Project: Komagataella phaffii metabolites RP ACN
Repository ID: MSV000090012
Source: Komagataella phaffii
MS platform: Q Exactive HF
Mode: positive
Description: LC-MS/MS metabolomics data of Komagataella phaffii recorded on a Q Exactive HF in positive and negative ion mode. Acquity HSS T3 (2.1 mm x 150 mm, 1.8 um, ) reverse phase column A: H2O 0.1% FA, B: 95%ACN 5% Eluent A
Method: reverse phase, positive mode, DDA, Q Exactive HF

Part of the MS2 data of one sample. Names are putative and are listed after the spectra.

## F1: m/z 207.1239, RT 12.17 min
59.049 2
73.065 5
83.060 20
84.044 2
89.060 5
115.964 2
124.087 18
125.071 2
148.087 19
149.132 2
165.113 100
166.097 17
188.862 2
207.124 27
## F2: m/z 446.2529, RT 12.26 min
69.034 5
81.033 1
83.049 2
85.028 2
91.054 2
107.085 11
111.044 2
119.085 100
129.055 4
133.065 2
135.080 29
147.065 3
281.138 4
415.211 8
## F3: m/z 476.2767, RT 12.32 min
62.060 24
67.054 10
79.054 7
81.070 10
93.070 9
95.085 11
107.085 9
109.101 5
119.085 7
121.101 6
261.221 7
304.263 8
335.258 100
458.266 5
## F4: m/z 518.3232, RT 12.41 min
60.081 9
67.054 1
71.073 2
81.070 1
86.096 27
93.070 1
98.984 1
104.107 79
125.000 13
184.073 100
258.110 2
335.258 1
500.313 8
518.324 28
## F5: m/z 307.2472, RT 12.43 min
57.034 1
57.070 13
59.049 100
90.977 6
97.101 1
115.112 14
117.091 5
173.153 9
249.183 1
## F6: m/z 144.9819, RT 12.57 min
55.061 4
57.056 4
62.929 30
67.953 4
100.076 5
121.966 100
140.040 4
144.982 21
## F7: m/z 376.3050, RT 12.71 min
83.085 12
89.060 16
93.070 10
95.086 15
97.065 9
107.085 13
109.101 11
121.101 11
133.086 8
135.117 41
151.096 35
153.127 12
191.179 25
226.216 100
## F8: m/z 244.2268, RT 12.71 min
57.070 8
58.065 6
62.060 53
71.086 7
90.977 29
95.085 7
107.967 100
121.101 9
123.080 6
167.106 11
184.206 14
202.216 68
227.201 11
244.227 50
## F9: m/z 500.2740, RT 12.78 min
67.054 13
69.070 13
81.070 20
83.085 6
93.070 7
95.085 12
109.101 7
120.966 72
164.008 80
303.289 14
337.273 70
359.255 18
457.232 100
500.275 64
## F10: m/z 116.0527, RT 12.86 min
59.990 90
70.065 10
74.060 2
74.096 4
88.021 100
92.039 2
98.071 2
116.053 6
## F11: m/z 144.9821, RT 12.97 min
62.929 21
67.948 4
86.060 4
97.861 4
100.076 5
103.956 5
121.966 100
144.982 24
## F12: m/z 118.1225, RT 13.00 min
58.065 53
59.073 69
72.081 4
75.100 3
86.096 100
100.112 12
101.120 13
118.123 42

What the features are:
F1 (207.1239): The ion is C10H15N4O+. Estimated probability 0.95.
Peak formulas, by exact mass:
- m/z 73.065 C4H9O+
- m/z 83.060 C4H7N2+
- m/z 124.087 C6H10N3+ (loss of C4H5NO)
- m/z 148.087 C8H10N3+ (loss of C2H5NO)
- m/z 165.113 C8H13N4+ (loss of C2H2O)
- m/z 166.097 C8H12N3O+ (loss of C2H3N)
- m/z 207.124 precursor
F2 (446.2529): The ion is C25H36NO6+.
Peak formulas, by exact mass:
- m/z 69.034 C4H5O+
- m/z 107.085 C8H11+
- m/z 119.085 C9H11+
- m/z 135.080 C9H11O+
- m/z 415.211 C24H31O6+ (loss of CH5N)
F3 (476.2767): Level 3: LPE 18:3 | C23H42NO7P | [M+H]+.
Peak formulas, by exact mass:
- m/z 62.060 C2H8NO+
- m/z 67.054 C5H7+
- m/z 79.054 C6H7+
- m/z 81.070 C6H9+
- m/z 93.070 C7H9+
- m/z 95.085 C7H11+
- m/z 107.085 C8H11+
- m/z 109.101 C8H13+
- m/z 119.085 C9H11+
- m/z 121.101 C9H13+
- m/z 261.221 C18H29O+
- m/z 304.263 C20H34NO+
- m/z 335.258 C21H35O3+
- m/z 458.266 C23H41NO6P+ (loss of H2O)
F4 (518.3232): [M+H]+ of LPC 18:3, C26H48NO7P (rule-based lipid annotation). The chain is known only by its carbons and double bonds.
Peak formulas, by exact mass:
- m/z 60.081 C3H10N+
- m/z 86.096 C5H12N+
- m/z 104.107 C5H14NO+
- m/z 125.000 C2H6O4P+
- m/z 184.073 C5H15NO4P+
- m/z 500.313 C26H47NO6P+ (loss of H2O)
- m/z 518.324 precursor
F5 (307.2472): Ion C16H35O5+, likely [M+H]+ of C16H34O5; structure open. Likely class: Organooxygen compounds. Estimated probability 0.99.
Peak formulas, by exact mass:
- m/z 57.070 C4H9+
- m/z 59.049 C3H7O+
- m/z 115.112 C7H15O+
- m/z 117.091 C6H13O2+
- m/z 173.153 C10H21O2+
Ranked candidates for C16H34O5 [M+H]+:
- CCCCOCC(C)OCC(C)OCC(C)OCC(C)O: 0.30
- 3-[3-[3-(3-butoxypropoxy)propoxy]propoxy]propan-1-ol, CCCCOCCCOCCCOCCCOCCCO: 0.24
- 2-[2-[2-(2-butoxypropoxy)propoxy]propoxy]propan-1-ol, CCCCOC(C)COC(C)COC(C)COC(C)CO: 0.05
- none of these: 0.41
F6 (144.9819): Unknown.
F7 (376.3050): The ion is C20H42NO5+.
Peak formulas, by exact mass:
- m/z 83.085 C6H11+
- m/z 93.070 C7H9+
- m/z 95.086 C7H11+
- m/z 97.065 C6H9O+
- m/z 107.085 C8H11+
- m/z 109.101 C8H13+
- m/z 121.101 C9H13+
- m/z 135.117 C10H15+
- m/z 151.096 C6H15O4+
- m/z 153.127 C10H17O+
- m/z 191.179 C14H23+
- m/z 226.216 C14H28NO+
F8 (244.2268): [M+H]+ of NAE 12:0, C14H29NO2 (rule-based lipid annotation).
Peak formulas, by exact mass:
- m/z 57.070 C4H9+
- m/z 58.065 C3H8N+
- m/z 62.060 C2H8NO+
- m/z 71.086 C5H11+
- m/z 95.085 C7H11+
- m/z 121.101 C9H13+
- m/z 123.080 C8H11O+
- m/z 184.206 C12H26N+ (loss of C2H4O2)
- m/z 202.216 C12H28NO+ (loss of C2H2O)
- m/z 227.201 C14H27O2+ (loss of NH3)
- m/z 244.227 precursor
F9 (500.2740): Lipid LPE 18:2 (C23H44NO7P, [M+Na]+); chains and positions are not fixed. Estimated probability 0.91.
Peak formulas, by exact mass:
- m/z 67.054 C5H7+
- m/z 69.070 C5H9+
- m/z 81.070 C6H9+
- m/z 83.085 C6H11+
- m/z 93.070 C7H9+
- m/z 95.085 C7H11+
- m/z 109.101 C8H13+
- m/z 164.008 C2H8NNaO4P+
- m/z 303.289 C18H39O3+
- m/z 337.273 C21H37O3+
- m/z 359.255 C21H36NaO3+
- m/z 457.232 C21H39NaO7P+ (loss of C2H5N)
- m/z 500.275 precursor
F10 (116.0527): Ion C5H10NS+, likely [M+H]+ of C5H9NS; structure open. Estimated probability 0.90.
Peak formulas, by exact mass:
- m/z 59.990 CH2NS+ (loss of C4H8)
- m/z 70.065 C4H8N+ (loss of CH2S)
- m/z 88.021 C3H6NS+ (loss of C2H4)
- m/z 116.053 precursor
Ranked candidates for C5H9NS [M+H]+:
- Butyl isothiocyanate, CCCCN=C=S: 0.18
- butyl thiocyanate, CCCCSC#N: 0.07
- 2-isothiocyanatobutane, CCC(C)N=C=S: 0.05
- none of these: 0.70
F11 (144.9821): Not annotated.
F12 (118.1225): The ion is C6H16NO+.
Peak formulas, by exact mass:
- m/z 58.065 C3H8N+ (loss of C3H8O)
- m/z 72.081 C4H10N+ (loss of C2H6O)
- m/z 86.096 C5H12N+ (loss of CH4O)
- m/z 100.112 C6H14N+ (loss of H2O)
- m/z 118.123 precursor
Ranked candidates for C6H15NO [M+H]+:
- N,N-diethylethanamine oxide, CC[N+]([O-])(CC)CC: 0.10
- none of these: 0.90
